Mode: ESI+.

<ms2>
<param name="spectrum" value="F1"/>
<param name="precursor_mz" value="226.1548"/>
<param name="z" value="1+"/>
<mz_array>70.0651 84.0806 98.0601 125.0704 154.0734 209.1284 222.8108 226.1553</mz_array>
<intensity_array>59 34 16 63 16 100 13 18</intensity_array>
<ann>"C4H8N+" "C5H10N+" "C5H8NO+" "C6H9N2O+" "C7H10N2O2+•" "C11H17N2O2+ loss of NH3" "" "precursor"</ann>
</ms2>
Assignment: Ion C11H20N3O2+, likely [M+H]+ of C11H19N3O2; structure open. Likely class: Carboxylic acids and derivatives. Estimated probability 0.82. Retention 19.8 min. CE 50.
Possible structures for C11H19N3O2 [M+H]+ (probability): NCCCCC1NC(=O)C2CCCN2C1=O (0.30) | none of these (0.70)

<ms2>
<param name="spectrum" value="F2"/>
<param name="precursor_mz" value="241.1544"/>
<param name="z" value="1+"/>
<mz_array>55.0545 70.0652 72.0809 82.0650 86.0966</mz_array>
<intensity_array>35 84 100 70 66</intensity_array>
<ann>"C4H7+" "C4H8N+" "C4H10N+" "C5H8N+" "C5H12N+"</ann>
</ms2>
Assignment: Ion C12H21N2O3+, likely [M+H]+ of C12H20N2O3; structure open. Likely class: Carboxylic acids and derivatives. Estimated probability 0.86. Retention 19.8 min. CE 50.

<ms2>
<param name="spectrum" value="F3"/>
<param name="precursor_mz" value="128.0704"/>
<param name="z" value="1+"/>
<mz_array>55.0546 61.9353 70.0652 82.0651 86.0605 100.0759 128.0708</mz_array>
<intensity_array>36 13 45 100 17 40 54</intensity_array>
<ann>"C4H7+ loss of C2H3NO2" "" "C4H8N+ loss of C2H2O2" "C5H8N+ loss of CH2O2" "C4H8NO+ loss of C2H2O" "C5H10NO+ loss of CO" "precursor"</ann>
</ms2>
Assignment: Composition C6H10NO2+; not identified further. Estimated probability 1.00. Retention 19.8 min. CE 50.

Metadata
Organism: Escherichia coli
Mass spectrometer: Thermo Orbitrap Exploris 240
This injection: dose: 4x MIC; material: culture supernatant; strain: clinical isolate; time: 2 h
Data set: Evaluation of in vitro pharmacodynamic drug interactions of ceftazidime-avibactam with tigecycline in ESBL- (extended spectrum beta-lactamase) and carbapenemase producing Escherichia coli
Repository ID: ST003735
